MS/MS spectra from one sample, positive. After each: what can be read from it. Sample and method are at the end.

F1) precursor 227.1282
INTENSE	109.0650 [C7H9O+] 121.1013 [C9H13+] 123.0805 [C8H11O+] 149.0961 [C10H13O+] 169.0858 [C9H13O3+]
MODERATE	97.0650 [C6H9O+] 99.0807 [C6H11O+] 107.0858 [C8H11+] 111.0443 [C6H7O2+] 113.0599 [C6H9O2+] 135.0803 [C9H11O+] 139.1116 [C9H15O+] 145.1012 [C11H13+] 163.1116 [C11H15O+] 181.0856 [C10H13O3+] 191.1064 [C12H15O2+] 209.1169 [C12H17O3+] 227.1280 [C12H19O4+ precursor]
ID: Composition C12H19O4+; not identified further. RT = 3.3 min

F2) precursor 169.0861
INTENSE	109.0651 [C7H9O+] 123.0806 [C8H11O+]
MODERATE	81.0700 [C6H9+] 95.0858 111.0443 [C6H7O2+] 151.0756 [C9H11O2+] 169.0859 [C9H13O3+ precursor]
FAINT	79.0544 [C6H7+] 99.0444 [C5H7O2+] 99.0807 111.0807 [C7H11O+] 127.0754 [C7H11O2+] 141.0909
ID: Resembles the [M+H-H2O]+ spectrum of 3-hydroxy-4,6-nonadienoic acid (CCC=CC=CC(O)CC(=O)O, m/z 153.0910); the precursor differs by +O. Ion formula C9H13O3+. Treat the relationship as a lead only. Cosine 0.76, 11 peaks. May be an in-source fragment of F1. RT = 3.3 min

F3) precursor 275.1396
INTENSE	229.1338 [C14H17N2O+] 258.1127 [C15H16NO3+] 275.1390 [C15H19N2O3+ precursor]
MODERATE	138.0549 [C7H8NO2+] 138.0912 [C8H12NO+] 200.0992 202.0860 [C12H12NO2+] 230.1178 [C14H16NO2+] 230.1415 [C14H18N2O+•] 257.1287 [C15H17N2O2+]
FAINT	67.0543 [C5H7+] 97.0651 182.0893 188.1071 [C12H14NO+] 190.0859 212.1066 231.1494 [C14H19N2O+] 247.1444
ID: C15H19N2O3+; most likely C15H18N2O3 as [M+H]+. No structure assigned. RT = 3.4 min

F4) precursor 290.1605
INTENSE	127.0754 [C7H11O2+] 169.0859 [C9H13O3+]
MODERATE	74.0965 101.0601 [C5H9O2+] 109.0650 [C7H9O+] 111.0443 [C6H7O2+] 121.1013 [C9H13+] 129.0547 [C6H9O3+] 139.1116 [C9H15O+] 167.1066 [C10H15O2+] 185.1171 [C10H17O3+] 227.1279 [C12H19O4+] 255.1227 [C13H19O5+] 273.1334 [C13H21O6+] 290.1596 [C13H24NO6+ precursor]
FAINT	123.0805 [C8H11O+] 157.1223 [C9H17O2+] 209.1172 [C12H17O3+]
ID: Composition C13H24NO6+; not identified further. RT = 3.4 min

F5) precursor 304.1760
INTENSE	101.0601 [C5H9O2+] 103.0393 [C4H7O3+] 127.0754 [C7H11O2+] 139.1116 [C9H15O+] 167.1066 [C10H15O2+] 169.0859 [C9H13O3+] 185.1171 [C10H17O3+] 269.1383 [C14H21O5+]
MODERATE	109.0650 [C7H9O+] 111.0443 [C6H7O2+] 121.1013 [C9H13+] 123.0805 [C8H11O+] 125.0598 [C7H9O2+] 157.1223 [C9H17O2+] 165.0910 [C10H13O2+] 183.1014 [C10H15O3+] 251.1277 [C14H19O4+] 287.1488 [C14H23O6+]
ID: C14H26NO6+; most likely C14H22O6 as [M+NH4]+. No structure assigned. RT = 3.4 min

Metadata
Organism listed for the study: Cyanobacteria
Mass spectrometer: Q Exactive
Study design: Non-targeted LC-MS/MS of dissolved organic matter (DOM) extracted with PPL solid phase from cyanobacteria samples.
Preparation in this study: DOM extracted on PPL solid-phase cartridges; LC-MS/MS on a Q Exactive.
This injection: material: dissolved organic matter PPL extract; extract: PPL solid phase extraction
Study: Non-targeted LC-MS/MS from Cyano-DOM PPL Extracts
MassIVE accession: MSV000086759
